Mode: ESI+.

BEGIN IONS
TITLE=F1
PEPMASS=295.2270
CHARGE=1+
212.776 4
163.145 7
145.100 5 C11H13+
143.084 19
139.111 10 C9H15O+
137.095 2
130.077 10
128.084 2
128.063 17 C10H8+•
121.100 2
121.032 4
109.102 18 C8H13+
109.065 27 C7H9O+
105.070 13 C8H9+
97.066 9
95.085 40 C7H11+
93.070 47 C7H9+
91.055 23 C7H7+
85.100 13
83.085 23 C6H11+
83.049 11 C5H7O+
81.070 18 C6H9+
81.033 9 C5H5O+
79.054 6 C6H7+
77.038 47 C6H5+
69.070 68 C5H9+
69.033 20 C4H5O+
67.054 29 C5H7+
57.033 18 C3H5O+
55.054 37 C4H7+
55.018 100 C3H3O+
END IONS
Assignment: C18H31O3+; most likely C18H30O3 as [M+H]+. No structure assigned. (p = 0.89). Eluted at 8.2 min.

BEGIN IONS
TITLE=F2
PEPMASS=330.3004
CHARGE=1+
282.279 3
270.275 2
254.281 3
215.108 3
149.131 3
126.089 2
111.116 4
98.061 2
97.100 2
95.086 8 C7H11+
94.064 3
93.069 11 C7H9+
86.060 6 C4H8NO+
84.081 3
83.086 7 C6H11+
82.064 3
81.069 10 C6H9+
79.054 4 C6H7+
75.064 3
74.060 100 C3H8NO+
72.044 8 C3H6NO+
71.085 4
70.064 6 C4H8N+
69.069 3
68.049 4 C4H6N+
60.044 65 C2H6NO+
57.070 19 C4H9+
57.032 4
56.049 19 C3H6N+
55.054 17 C4H7+
54.034 4
END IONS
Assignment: The ion is C19H40NO3+. (p = 1.00). Eluted at 8.9 min.

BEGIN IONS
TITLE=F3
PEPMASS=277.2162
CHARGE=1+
175.145 9
144.094 5
141.070 11 C11H9+
119.085 41 C9H11+
109.101 7 C8H13+
108.055 30
107.083 7
98.045 2
95.084 27 C7H11+
93.069 65
91.053 60 C7H7+
83.049 10 C5H7O+
82.008 2
81.070 49 C6H9+
79.054 58 C6H7+
77.039 92 C6H5+
71.012 10 C3H3O2+
69.069 8
67.053 5
65.038 5 C5H5+
55.054 100 C4H7+
55.017 13 C3H3O+
END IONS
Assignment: The ion is C18H29O2+. (p = 1.00). Eluted at 8.2 min.

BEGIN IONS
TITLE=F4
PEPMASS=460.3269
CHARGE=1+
389.002 22
334.274 62 C21H36NO2+
292.258 8
282.097 36
280.895 6
262.248 27
250.254 9
220.168 5
185.013 38
169.058 22
129.172 11
123.080 39 C8H11O+
114.089 26
110.060 50 C6H8NO+
97.066 64 C6H9O+
96.081 100 C6H10N+
95.086 59 C7H11+
83.085 66 C6H11+
82.064 26 C5H8N+
81.069 49 C6H9+
69.071 98 C5H9+
69.033 99 C4H5O+
68.049 56 C4H6N+
END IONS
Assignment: The ion is C24H46NO7+. (p = 0.92). Eluted at 7.5 min.
Possible structures for C24H42O7 [M+NH4]+ (probability): Ascorbyl stearate, CCCCCCCCCCCCCCCCCC(=O)OCC(O)C1OC(=O)C(O)=C1O 30%; something else 70%

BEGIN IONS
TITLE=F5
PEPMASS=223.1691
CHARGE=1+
158.973 9
105.070 62 C8H9+
85.064 6 C5H9O+
81.115 6
81.106 17
81.070 100 C6H9+
79.054 15 C6H7+
68.966 18
67.054 70 C5H7+
59.050 49 C3H7O+
55.054 48 C4H7+
END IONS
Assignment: The ion is C14H23O2+. (p = 0.96). Eluted at 7.5 min.

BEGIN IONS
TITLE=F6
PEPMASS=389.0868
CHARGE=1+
374.069 16
359.039 100 C17H11O9+ loss of C2H6
356.051 3
354.270 2
344.018 6
343.052 9
331.044 48 C16H11O8+ loss of C3H6O
329.068 3
328.993 4
327.055 3
326.039 8
314.011 15
313.034 5 C16H9O7+ loss of C3H8O2
301.032 3
288.027 9
285.037 8
283.023 5
270.015 6
255.739 2
255.028 3
254.056 6
247.055 12
245.003 3
243.066 3
242.019 3
231.033 8
207.997 14
202.027 14
188.046 6
156.072 7
143.084 13 C11H11+
115.054 3
83.087 14
79.054 10 C6H7+
69.070 6 C5H9+
67.054 37 C5H7+
END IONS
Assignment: The ion is C19H17O9+. (p = 0.93). Eluted at 7.6 min.

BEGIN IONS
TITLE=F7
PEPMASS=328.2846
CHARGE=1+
239.140 2
109.101 5 C8H13+
105.070 5
96.081 4
95.086 5 C7H11+
93.069 3 C7H9+
88.075 2
86.061 2
83.085 4 C6H11+
83.048 2
82.065 3
81.069 5
79.054 6
74.060 100 C3H8NO+
70.066 2
69.070 13 C5H9+
67.054 10 C5H7+
60.044 35 C2H6NO+
57.070 3 C4H9+
56.049 10 C3H6N+
55.054 9 C4H7+
END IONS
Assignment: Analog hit: 3-hydroxyhexadecanoyl serine | CCCCCCCCCCCCCC(O)CC(=O)NC(CO)C(=O)O | [M+H]+ | delta -31.9898 | -O2. Likely C19H37NO3, observed as [M+H]+. The link is tentative. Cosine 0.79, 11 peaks. Eluted at 8.6 min.

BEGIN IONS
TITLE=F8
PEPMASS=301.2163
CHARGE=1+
213.164 27 C16H21+ loss of C4H8O2
211.149 33
199.147 29 C15H19+
197.131 50 C15H17+
187.111 32 C13H15O+
180.091 22
173.097 55
172.121 29
167.084 23
159.115 21
157.100 56
148.090 20
147.078 31
145.100 30 C11H13+
143.084 61 C11H11+
142.079 21
135.079 55 C9H11O+
131.088 68
130.077 23 C10H10+•
125.096 36 C8H13O+
120.094 48 C9H12+•
119.084 80
117.067 45
115.054 25 C9H7+
109.064 46 C7H9O+
107.086 42 C8H11+
105.070 100 C8H9+
97.064 33 C6H9O+
95.086 30 C7H11+
93.069 97 C7H9+
91.053 69 C7H7+
85.066 26
83.049 82 C5H7O+
81.034 51 C5H5O+
79.053 30
55.053 56
END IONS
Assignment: The ion is C20H29O2+. (p = 1.00). Eluted at 8.9 min.
Possible structures for C20H28O2 [M+H]+ (probability): Norgesterone, C=CC1(O)CCC2C3CCC4=C(CCC(=O)C4)C3CCC21C 17%; Etynodiol, C#CC1(O)CCC2C3CCC4=CC(O)CCC4C3CCC21C 11%; Norvinisterone, C=CC1(O)CCC2C3CCC4=CC(=O)CCC4C3CCC21C 8%; something else 64%

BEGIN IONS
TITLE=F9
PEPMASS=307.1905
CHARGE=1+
301.073 24
271.170 18
236.047 28
207.033 6
189.021 29
163.149 11 C12H19+
161.131 9
159.140 3
159.114 43
153.019 11
147.118 19
146.073 5
135.079 39
131.083 37
129.068 23
121.100 42 C9H13+
117.001 24
115.055 33 C9H7+
111.119 16
109.065 25 C7H9O+
107.115 2
107.085 60 C8H11+
107.049 27 C7H7O+
103.053 6 C8H7+
84.997 40
83.049 77 C5H7O+
81.070 100 C6H9+
79.054 96 C6H7+
77.039 49 C6H5+
73.063 29
67.053 7
65.038 5 C5H5+
57.033 84 C3H5O+
55.054 78 C4H7+
55.018 41 C3H3O+
END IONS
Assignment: The ion is C18H27O4+. (p = 0.99). Eluted at 7.8 min.

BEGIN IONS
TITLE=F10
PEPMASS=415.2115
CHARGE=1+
341.230 10
309.202 7
287.158 19
161.132 20 C12H17+
131.048 8 C9H7O+
119.086 100 C9H11+
117.068 9
95.086 17 C7H11+
92.032 6
END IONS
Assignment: The ion is C24H31O6+. (p = 0.93). Eluted at 8.7 min.
Possible structures for C24H30O6 [M+H]+ (probability): Dimethyldibenzylidene sorbitol, Cc1ccc(C2OC3COC(c4ccc(C)c(C)c4)OC3C(C(O)CO)O2)cc1C 18%; CCc1ccc(C2OC3COC(c4ccc(CC)cc4)OC3C(C(O)CO)O2)cc1 7%; something else 75%

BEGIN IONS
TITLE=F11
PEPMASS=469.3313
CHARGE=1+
433.534 7
407.289 19
390.252 9
342.725 2
309.222 33
308.859 8
289.193 15
281.726 7
256.051 40
251.178 27 C19H23+
251.105 7
247.204 6
227.175 11
227.085 14 C18H11+
217.156 37
203.179 34 C15H23+
203.109 23
199.149 24
189.188 4
189.161 77
189.127 31 C13H17O+
179.012 47
175.147 35 C13H19+
173.132 24 C13H17+
143.083 12
137.129 11
133.103 35
123.116 54 C9H15+
120.012 8
119.085 34 C9H11+
107.085 100 C8H11+
95.084 73
69.070 37 C5H9+
55.053 27 C4H7+
END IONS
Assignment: The ion is C30H45O4+. (p = 0.98). Eluted at 8.2 min.

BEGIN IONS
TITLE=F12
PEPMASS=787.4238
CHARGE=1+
787.428 28 precursor
744.439 25
743.435 100 C40H64NaO11+ loss of CO2
728.267 2
480.266 4
369.137 6 C12H26NaO11+
301.090 2
261.138 3
210.167 4
END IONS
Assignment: C41H64NaO13+; most likely C41H64O13 as [M+Na]+. No structure assigned. (p = 0.95). Eluted at 7.2 min.

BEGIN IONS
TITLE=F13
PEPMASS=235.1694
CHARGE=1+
188.115 56
175.107 13
170.107 33
145.100 17 C11H13+ loss of C4H10O2
145.063 4
142.079 46
129.070 56 C10H9+
128.061 55
121.089 11
121.062 32
120.955 60
109.101 21 C8H13+
109.064 30
105.070 55 C8H9+
91.055 98 C7H7+
81.070 36 C6H9+
81.033 18 C5H5O+
67.053 100 C5H7+
55.053 38 C4H7+
53.037 29
END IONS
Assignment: The ion is C15H23O2+. (p = 0.97). Eluted at 7.1 min.
Possible structures for C15H22O2 [M+H]+ (probability): Isopetasol, CC(C)=C1CC2(C)C(=CC1=O)CCC(O)C2C 4%; C=C1CCC=C(CO)C(=O)CC2C1CC2(C)C 4%; CC1CCC2C(C(=O)O)=CC3CC(C)(C)CC132 3%; something else 89%

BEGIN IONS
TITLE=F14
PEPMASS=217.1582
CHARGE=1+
173.096 27 C12H13O+ loss of C3H8
159.113 3
159.082 30
149.093 11
138.966 10
135.114 27
133.100 21 C10H13+ loss of C5H8O
133.064 32 C9H9O+ loss of C6H12
131.086 15 C10H11+ loss of C5H10O
128.913 3
128.063 48
125.951 8
120.987 47
119.087 18
117.068 16
111.080 18 C7H11O+
107.086 23 C8H11+
105.965 19
105.070 94 C8H9+
91.054 66 C7H7+
90.979 32
81.067 6
79.054 100 C6H7+
77.039 27 C6H5+
60.984 34
59.994 21
END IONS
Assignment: The ion is C15H21O+. (p = 0.97). Eluted at 7.4 min.

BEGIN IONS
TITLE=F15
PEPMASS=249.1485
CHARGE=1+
174.065 49
155.084 21 C12H11+ loss of C3H10O3
133.064 93
130.077 57 C10H10+•
128.061 64 C10H8+•
119.964 3
108.053 53
107.083 8
106.011 16
105.070 48 C8H9+
103.052 52
97.066 36
91.055 94 C7H7+
81.071 70 C6H9+
79.066 9
79.053 30 C6H7+
66.047 36
55.054 100 C4H7+
55.017 58
END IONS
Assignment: The ion is C15H21O3+. (p = 0.99). Eluted at 7.3 min.
Possible structures for C15H20O3 [M+H]+ (probability): Rupestonic acid, C=C(C(=O)O)C1CCC(C)C2CC(=O)C(C)=C2C1 14%; 2-[[4-[2-(cyclopropylmethoxy)ethyl]phenoxy]methyl]oxirane, c1cc(OCC2CO2)ccc1CCOCC1CC1 4%; something else 82%

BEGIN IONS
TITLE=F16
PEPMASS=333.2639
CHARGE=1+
253.090 19
241.073 15
135.114 3
135.081 15 C9H11O+
133.100 20
121.100 7
109.100 8
107.083 9
98.974 13
96.088 12
95.086 69 C7H11+
93.875 6
93.069 54 C7H9+
91.053 11
83.086 62 C6H11+
83.049 28 C5H7O+
81.070 52 C6H9+
79.054 9 C6H7+
72.937 12
71.084 44 C5H11+
69.070 54 C5H9+
67.078 3
67.054 100 C5H7+
57.071 22 C4H9+
56.963 10
55.054 81 C4H7+
END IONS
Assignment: C18H37O5+; most likely C18H36O5 as [M+H]+. No structure assigned. (p = 0.95). Eluted at 8.1 min.

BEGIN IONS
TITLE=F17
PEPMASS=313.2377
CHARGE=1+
211.048 5
199.076 21
161.095 16 C11H13O+
150.062 27
139.114 31
135.117 22 C10H15+
129.092 2
129.070 21 C10H9+
119.086 54 C9H11+
117.069 12 C9H9+
111.079 40 C7H11O+
109.101 8 C8H13+
107.086 5 C8H11+
105.069 50 C8H9+
97.063 3
95.086 67 C7H11+
95.051 12
93.098 2
93.069 81 C7H9+
91.054 28 C7H7+
81.069 100 C6H9+
81.055 22
80.063 20
79.055 75 C6H7+
77.039 13 C6H5+
69.069 38 C5H9+
67.054 63 C5H7+
55.053 7 C4H7+
END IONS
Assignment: The ion is C18H33O4+. (p = 1.00). Eluted at 8.2 min.

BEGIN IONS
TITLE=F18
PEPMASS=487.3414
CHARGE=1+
428.777 18
405.312 15
367.262 29 C25H35O2+
261.182 14
246.070 70
213.168 21
206.131 8
205.160 61
203.145 14
190.000 3
189.164 11 C14H21+
187.148 96 C14H19+
184.119 5
175.146 45
159.117 32 C12H15+
157.096 19
153.091 57 C9H13O2+
147.126 36
145.101 73 C11H13+
130.076 13
109.101 42 C8H13+
109.068 11
99.007 73 C4H3O3+
97.101 100 C7H13+
END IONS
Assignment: The ion is C30H47O5+. (p = 0.98). Eluted at 7.3 min.

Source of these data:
Sample origin: Austrobuxus carunculatus
Preparation in this study: Fruit extracted with ethyl acetate; Agilent 6540 Q-TOF LC-MS/MS, DDA, positive ionisation.
This injection: extract: ethyl acetate; method: Agilent 6540 Q-TOF, DDA, positive mode; material: fruit
Title: Austrobuxus carunculatus submission
